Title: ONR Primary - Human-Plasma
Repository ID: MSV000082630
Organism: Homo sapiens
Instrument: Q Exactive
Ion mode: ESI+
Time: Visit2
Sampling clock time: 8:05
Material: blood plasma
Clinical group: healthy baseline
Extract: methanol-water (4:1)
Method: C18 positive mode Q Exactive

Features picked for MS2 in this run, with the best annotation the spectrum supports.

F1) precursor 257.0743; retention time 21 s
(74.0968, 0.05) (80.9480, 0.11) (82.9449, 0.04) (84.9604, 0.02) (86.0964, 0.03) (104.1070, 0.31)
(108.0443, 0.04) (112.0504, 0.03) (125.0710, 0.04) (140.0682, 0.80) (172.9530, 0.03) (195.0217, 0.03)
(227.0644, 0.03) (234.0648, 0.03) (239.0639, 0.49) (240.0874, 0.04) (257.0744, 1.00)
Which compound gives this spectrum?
Tentative composition C8H14N2NaO6+. Estimated probability 0.53.
Structure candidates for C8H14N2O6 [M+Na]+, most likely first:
  Ethylenediaminetriacetic acid, O=C(O)CNCCN(CC(=O)O)CC(=O)O 43%
  not listed 57%
Peaks:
  74.0968: C4H12N+
  104.1070: C5H14NO+
  108.0443: C6H6NO+
  125.0710: C6H9N2O+
  140.0682: C5H11NNaO2+
  239.0639: C8H12N2NaO5+
  257.0744: precursor

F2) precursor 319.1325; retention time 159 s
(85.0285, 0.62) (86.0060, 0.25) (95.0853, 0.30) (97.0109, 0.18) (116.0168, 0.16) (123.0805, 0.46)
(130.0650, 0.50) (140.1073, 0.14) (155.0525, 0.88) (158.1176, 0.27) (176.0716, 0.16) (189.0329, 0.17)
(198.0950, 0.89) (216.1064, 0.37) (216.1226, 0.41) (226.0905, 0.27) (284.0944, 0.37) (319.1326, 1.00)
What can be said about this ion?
Tentative composition C13H23N2O5S+. Estimated probability 0.58.
Structure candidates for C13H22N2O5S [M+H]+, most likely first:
  O=C(O)CCCCCCC1NC(C(=O)NCC(=O)O)CS1 (in silico) 17%
  not listed 83%
Peaks:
  85.0285: C4H5O2+
  86.0060: C3H4NS+
  95.0853: C7H11+
  97.0109: C5H5S+
  116.0168: C4H6NOS+
  123.0805: C8H11O+
  130.0650: C9H8N+
  140.1073: C8H14NO+
  155.0525: C8H11OS+
  158.1176: C8H16NO2+
  176.0716: C10H10NO2+
  189.0329: C6H9N2O3S+
  198.0950: C10H16NOS+
  216.1226: C10H18NO4+
  226.0905: C11H16NO2S+
  284.0944: C13H18NO4S+
  319.1326: precursor

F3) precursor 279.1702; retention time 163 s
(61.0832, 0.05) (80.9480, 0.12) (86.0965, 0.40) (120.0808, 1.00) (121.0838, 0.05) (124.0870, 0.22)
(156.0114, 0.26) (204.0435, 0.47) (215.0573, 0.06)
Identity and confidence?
Likely formula C15H22N2O3 ([M+H]+, ion C15H23N2O3+). Class: Carboxylic acids and derivatives. Estimated probability 0.96.
Structure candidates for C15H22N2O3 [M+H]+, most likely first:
  H-Phe-Leu-OH, CC(C)CC(NC(=O)C(N)Cc1ccccc1)C(=O)O 6%
  Phenylalanylisoleucine, CCC(C)C(NC(=O)C(N)Cc1ccccc1)C(=O)O 4%
  not listed 90%
Peaks:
  86.0965: C5H12N+
  120.0808: C8H10N+

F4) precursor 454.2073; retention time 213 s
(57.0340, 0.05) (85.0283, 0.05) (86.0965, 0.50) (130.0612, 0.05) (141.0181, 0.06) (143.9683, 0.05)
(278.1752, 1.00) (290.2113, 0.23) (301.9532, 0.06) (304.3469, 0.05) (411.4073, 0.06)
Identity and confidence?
Likely formula C22H31NO9 ([M+H]+, ion C22H32NO9+). Class: Organooxygen compounds. Estimated probability 0.92.
Structure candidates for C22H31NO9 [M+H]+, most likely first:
  O=C(O)C1OC(Oc2cc(CCCCC(=O)N3CCCCC3)ccc2O)C(O)C(O)C1O (in silico) 12%
  O=C(O)C1OC(Oc2ccc(CCCCC(=O)N3CCCCC3)cc2O)C(O)C(O)C1O (in silico) 10%
  not listed 78%
Peaks:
  57.0340: C3H5O+
  85.0283: C4H5O2+
  86.0965: C5H12N+
  141.0181: C6H5O4+
  278.1752: C16H24NO3+
  290.2113: C18H28NO2+

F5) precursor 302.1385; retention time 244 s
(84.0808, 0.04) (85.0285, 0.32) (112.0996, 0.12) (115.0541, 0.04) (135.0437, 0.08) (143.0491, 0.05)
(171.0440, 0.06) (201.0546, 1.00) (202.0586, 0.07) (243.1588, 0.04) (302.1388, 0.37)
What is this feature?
Composition C17H20NO4+; not identified further. Class: Benzodioxoles. Estimated probability 1.00.
Peaks:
  85.0285: C4H5O2+
  115.0541: C9H7+
  135.0437: C8H7O2+
  143.0491: C10H7O+
  171.0440: C11H7O2+
  201.0546: C12H9O3+
  302.1388: precursor

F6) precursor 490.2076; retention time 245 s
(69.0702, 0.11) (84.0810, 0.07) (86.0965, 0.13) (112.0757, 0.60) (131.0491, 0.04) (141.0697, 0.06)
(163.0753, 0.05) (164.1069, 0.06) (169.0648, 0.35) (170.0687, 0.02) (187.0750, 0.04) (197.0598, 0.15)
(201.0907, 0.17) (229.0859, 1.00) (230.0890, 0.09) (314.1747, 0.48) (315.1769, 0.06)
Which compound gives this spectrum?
Tentative composition C25H32NO9+. Class: Organooxygen compounds. Estimated probability 0.89.
Peaks:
  69.0702: C5H9+
  84.0810: C5H10N+
  86.0965: C5H12N+
  112.0757: C6H10NO+
  141.0697: C11H9+
  163.0753: C10H11O2+
  164.1069: C10H14NO+
  169.0648: C12H9O+
  197.0598: C13H9O2+
  201.0907: C13H13O2+
  229.0859: C14H13O3+
  314.1747: C19H24NO3+

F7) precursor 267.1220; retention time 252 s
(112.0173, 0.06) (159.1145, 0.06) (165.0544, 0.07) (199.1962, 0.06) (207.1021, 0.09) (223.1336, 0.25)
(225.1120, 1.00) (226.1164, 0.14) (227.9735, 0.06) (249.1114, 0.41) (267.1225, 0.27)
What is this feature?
Composition C14H19O5+; not identified further. Estimated probability 1.00.
Peaks:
  165.0544: C9H9O3+
  207.1021: C12H15O3+
  223.1336: C13H19O3+
  225.1120: C12H17O4+
  249.1114: C14H17O4+
  267.1225: precursor

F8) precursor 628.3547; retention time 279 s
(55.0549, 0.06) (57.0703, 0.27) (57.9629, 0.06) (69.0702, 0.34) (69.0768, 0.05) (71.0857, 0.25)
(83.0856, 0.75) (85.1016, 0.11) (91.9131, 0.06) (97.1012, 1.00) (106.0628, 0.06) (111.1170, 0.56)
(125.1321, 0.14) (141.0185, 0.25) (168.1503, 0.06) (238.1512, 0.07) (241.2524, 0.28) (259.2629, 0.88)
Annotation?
Likely formula C28H50O14 ([M+NH4]+, ion C28H54NO14+). Class: Fatty Acyls. Estimated probability 0.98.
Peaks:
  55.0549: C4H7+
  57.0703: C4H9+
  69.0702: C5H9+
  71.0857: C5H11+
  83.0856: C6H11+
  85.1016: C6H13+
  97.1012: C7H13+
  111.1170: C8H15+
  125.1321: C9H17+
  141.0185: C6H5O4+
  241.2524: C16H33O+
  259.2629: C16H35O2+

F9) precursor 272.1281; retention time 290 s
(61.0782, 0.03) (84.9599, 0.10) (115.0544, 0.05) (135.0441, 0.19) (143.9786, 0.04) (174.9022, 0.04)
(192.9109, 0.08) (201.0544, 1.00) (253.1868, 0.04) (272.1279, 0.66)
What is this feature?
Composition C16H18NO3+; not identified further. Estimated probability 1.00.
Peaks:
  115.0544: C9H7+
  135.0441: C8H7O2+
  201.0544: C12H9O3+
  272.1279: precursor

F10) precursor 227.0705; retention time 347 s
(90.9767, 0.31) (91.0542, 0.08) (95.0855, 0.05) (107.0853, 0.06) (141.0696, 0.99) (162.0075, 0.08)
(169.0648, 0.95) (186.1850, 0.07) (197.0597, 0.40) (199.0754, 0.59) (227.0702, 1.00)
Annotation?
Composition C14H11O3+; not identified further. Class: Benzodioxoles. Estimated probability 1.00.
Peaks:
  91.0542: C7H7+
  141.0696: C11H9+
  169.0648: C12H9O+
  197.0597: C13H9O2+
  199.0754: C13H11O2+
  227.0702: precursor
